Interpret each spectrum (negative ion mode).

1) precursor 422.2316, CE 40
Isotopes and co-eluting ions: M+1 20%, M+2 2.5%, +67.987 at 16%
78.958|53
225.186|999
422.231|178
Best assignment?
Level 3: LPE 14:1 | C19H38NO7P | [M-H]-. Retention 465 s.
Fragment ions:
  422.231 precursor
  225.186 C14H25O2-
  78.958 O3P-

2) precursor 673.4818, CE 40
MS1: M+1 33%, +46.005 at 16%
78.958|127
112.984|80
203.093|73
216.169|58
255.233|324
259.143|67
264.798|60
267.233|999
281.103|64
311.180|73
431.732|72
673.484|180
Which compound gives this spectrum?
C37H70O8P-; most likely C37H71O8P as [M-H]-. No structure assigned. Estimated probability 0.95. Retention 468 s.
Ranked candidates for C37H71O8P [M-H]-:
  0.16 CCCCCCCC=CCCCCCCCC(=O)OC(COC(=O)CCCCCCCCCCCCCCC)COP(=O)(O)OC
  0.84 other
Fragment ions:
  673.484 precursor
  267.233 C17H31O2-
  259.143 C13H24O3P-
  255.233 C16H31O2-
  203.093 C9H15O5-
  78.958 O3P-

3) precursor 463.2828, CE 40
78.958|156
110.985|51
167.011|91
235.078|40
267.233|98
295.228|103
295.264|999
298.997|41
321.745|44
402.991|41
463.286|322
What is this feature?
C23H44O7P-; most likely C23H45O7P as [M-H]-. No structure assigned. Likely class: Glycerophospholipids. Estimated probability 0.91. Retention 469 s.
Fragment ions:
  295.264 C19H35O2-
  295.228 C18H31O3-
  267.233 C17H31O2-
  110.985 CH4O4P-
  78.958 O3P-

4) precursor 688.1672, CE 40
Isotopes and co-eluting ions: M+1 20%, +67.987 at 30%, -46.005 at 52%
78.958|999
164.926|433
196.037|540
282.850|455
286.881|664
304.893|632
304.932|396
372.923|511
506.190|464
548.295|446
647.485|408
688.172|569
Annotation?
Unknown. Retention 473 s.

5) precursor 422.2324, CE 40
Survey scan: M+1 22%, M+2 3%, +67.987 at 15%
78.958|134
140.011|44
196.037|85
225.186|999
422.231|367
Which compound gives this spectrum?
lysophosphatidylethanolamine; LPE 14:1; C19H38NO7P; [M-H]-. Double-bond position and branching are not determined. Retention 476 s.
Fragment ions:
  422.231 precursor
  225.186 C14H25O2-
  140.011 C2H7NO4P-
  78.958 O3P-

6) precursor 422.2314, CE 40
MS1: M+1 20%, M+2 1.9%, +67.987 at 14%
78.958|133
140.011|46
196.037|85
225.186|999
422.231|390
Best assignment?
[M-H]- of LPE 14:1, C19H38NO7P (rule-based lipid annotation). Double-bond position and branching are not determined. Retention 477 s.
Fragment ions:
  422.231 precursor
  225.186 C14H25O2-
  140.011 C2H7NO4P-
  78.958 O3P-

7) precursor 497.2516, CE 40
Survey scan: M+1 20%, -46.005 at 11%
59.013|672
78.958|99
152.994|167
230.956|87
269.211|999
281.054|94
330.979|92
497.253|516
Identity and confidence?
Composition C22H42O10P-; not identified further. Estimated probability 0.93. Retention 479 s.
Fragment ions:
  497.253 precursor
  269.211 C16H29O3-
  230.956 C3H4O10P-
  152.994 C3H6O5P-
  78.958 O3P-
  59.013 C2H3O2-

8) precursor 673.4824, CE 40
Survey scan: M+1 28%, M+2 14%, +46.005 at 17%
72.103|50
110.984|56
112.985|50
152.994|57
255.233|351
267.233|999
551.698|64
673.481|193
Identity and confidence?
C37H70O8P-; most likely C37H71O8P as [M-H]-. No structure assigned. Likely class: Glycerophospholipids. Estimated probability 0.97. Retention 479 s.
Ranked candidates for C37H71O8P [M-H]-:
  0.16 CCCCCCCC=CCCCCCCCC(=O)OC(COC(=O)CCCCCCCCCCCCCCC)COP(=O)(O)OC
  0.84 other
Fragment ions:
  673.481 precursor
  267.233 C17H31O2-
  255.233 C16H31O2-
  152.994 C3H6O5P-
  110.984 CH4O4P-

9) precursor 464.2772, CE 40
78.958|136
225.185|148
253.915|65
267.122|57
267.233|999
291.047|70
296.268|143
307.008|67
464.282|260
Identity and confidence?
C22H43NO7P-; most likely C22H44NO7P as [M-H]-. No structure assigned. Likely class: Glycerophospholipids. Estimated probability 0.95. Retention 481 s.
Fragment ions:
  267.233 C17H31O2-
  225.185 C14H25O2-
  78.958 O3P-

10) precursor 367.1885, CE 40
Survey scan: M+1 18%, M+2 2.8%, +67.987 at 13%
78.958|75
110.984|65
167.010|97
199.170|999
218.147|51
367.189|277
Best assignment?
C16H32O7P-; most likely C16H33O7P as [M-H]-. No structure assigned. Likely class: Glycerophospholipids. Estimated probability 0.97. Retention 482 s.
Ranked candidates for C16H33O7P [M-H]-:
  0.14 CCCCCCCCCCCC(=O)OCC(O)COP(=O)(O)OC (in silico)
  0.08 (2-methoxy-3-phosphonooxypropyl) dodecanoate, CCCCCCCCCCCC(=O)OCC(COP(=O)(O)O)OC
  0.05 CCCCCCCCCCCC(=O)OC(CO)COP(=O)(O)OC (in silico)
  0.73 other
Fragment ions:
  367.189 precursor
  199.170 C12H23O2-
  167.010 C4H8O5P-
  110.984 CH4O4P-
  78.958 O3P-

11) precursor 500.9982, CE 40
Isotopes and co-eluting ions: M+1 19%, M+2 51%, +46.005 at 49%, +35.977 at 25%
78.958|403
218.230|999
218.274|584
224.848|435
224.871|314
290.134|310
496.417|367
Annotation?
Unknown. Retention 482 s.

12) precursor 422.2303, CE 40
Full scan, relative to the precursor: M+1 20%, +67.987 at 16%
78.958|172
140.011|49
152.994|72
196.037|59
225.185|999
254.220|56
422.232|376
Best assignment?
Fragments are those of a lysophosphatidylethanolamine. Mass fits LPE 14:1, C19H38NO7P, as [M-H]-. Double-bond position and branching are not determined. Retention 483 s.
Fragment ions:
  422.232 precursor
  225.185 C14H25O2-
  152.994 C3H6O5P-
  140.011 C2H7NO4P-
  78.958 O3P-

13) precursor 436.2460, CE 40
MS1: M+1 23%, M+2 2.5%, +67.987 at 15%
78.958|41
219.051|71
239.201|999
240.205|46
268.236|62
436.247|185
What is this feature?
lysophosphatidylethanolamine; LPE 15:1; C20H40NO7P; [M-H]-. The chain is known only by its carbons and double bonds. Retention 486 s.
Fragment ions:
  436.247 precursor
  239.201 C15H27O2-
  78.958 O3P-

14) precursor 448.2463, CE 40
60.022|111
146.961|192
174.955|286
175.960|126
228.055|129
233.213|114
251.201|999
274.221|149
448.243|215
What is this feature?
C21H39NO7P-; most likely C21H40NO7P as [M-H]-. No structure assigned. Likely class: Glycerophospholipids. Estimated probability 0.94. Retention 487 s.
Fragment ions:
  448.243 precursor
  251.201 C16H27O2-

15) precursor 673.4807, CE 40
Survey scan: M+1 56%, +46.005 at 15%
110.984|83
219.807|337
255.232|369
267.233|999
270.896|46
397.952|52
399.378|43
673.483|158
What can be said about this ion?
C37H70O8P-; most likely C37H71O8P as [M-H]-. No structure assigned. Likely class: Glycerophospholipids. Estimated probability 0.95. Retention 492 s.
Ranked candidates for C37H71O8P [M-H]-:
  0.16 CCCCCCCC=CCCCCCCCC(=O)OC(COC(=O)CCCCCCCCCCCCCCC)COP(=O)(O)OC
  0.84 other
Fragment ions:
  673.483 precursor
  267.233 C17H31O2-
  255.232 C16H31O2-
  110.984 CH4O4P-

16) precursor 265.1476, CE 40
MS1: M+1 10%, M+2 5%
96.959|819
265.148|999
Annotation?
Composition C12H25O4S-; not identified further. Estimated probability 0.90. Retention 494 s.
Ranked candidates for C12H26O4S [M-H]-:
  0.09 dodecan-6-yl hydrogen sulfate, CCCCCCC(CCCCC)OS(=O)(=O)O
  0.07 Dodecyl sulfate, CCCCCCCCCCCCOS(=O)(=O)O
  0.07 dodecan-5-yl hydrogen sulfate, CCCCCCCC(CCCC)OS(=O)(=O)O
  0.06 4-methylundecyl hydrogen sulfate, CCCCCCCC(C)CCCOS(=O)(=O)O
  0.06 5-methylundecyl hydrogen sulfate, CCCCCCC(C)CCCCOS(=O)(=O)O
  0.65 other
Fragment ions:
  265.148 precursor
  96.959 HO4S-

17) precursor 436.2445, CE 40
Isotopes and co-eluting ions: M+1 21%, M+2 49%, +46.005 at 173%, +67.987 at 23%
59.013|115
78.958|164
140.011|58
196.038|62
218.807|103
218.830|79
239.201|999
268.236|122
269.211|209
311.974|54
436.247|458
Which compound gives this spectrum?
LPE 15:1, C20H40NO7P, [M-H]-; lysophosphatidylethanolamine by its class-specific fragments. The chain is known only by its carbons and double bonds. Retention 496 s.
Fragment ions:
  436.247 precursor
  269.211 C16H29O3-
  239.201 C15H27O2-
  140.011 C2H7NO4P-
  78.958 O3P-
  59.013 C2H3O2-

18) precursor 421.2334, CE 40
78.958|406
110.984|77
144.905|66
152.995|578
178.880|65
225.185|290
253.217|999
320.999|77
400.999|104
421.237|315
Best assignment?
C20H38O7P-; most likely C20H39O7P as [M-H]-. No structure assigned. Likely class: Glycerophospholipids. Estimated probability 0.93. Retention 496 s.
Ranked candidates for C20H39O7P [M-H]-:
  0.17 CCCCCCC=CCCCCCCCC(=O)OCC(O)COP(=O)(O)OC (in silico)
  0.04 CCCCCCC=CCCCCCCCC(=O)OC(CO)COP(=O)(O)OC (in silico)
  0.79 other
Fragment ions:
  421.237 precursor
  253.217 C16H29O2-
  225.185 C14H25O2-
  152.995 C3H6O5P-
  110.984 CH4O4P-
  78.958 O3P-

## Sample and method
Sample origin: Edwardsiella tarda
Mass spectrometer: Agilent 6470A
Strain: ATCC 15947
Medium: M9 minimal medium
Time: 5 h
Material: Bacterial cells
Treatment: exogenous L-arginine
This injection: sample source: Wild-type
Data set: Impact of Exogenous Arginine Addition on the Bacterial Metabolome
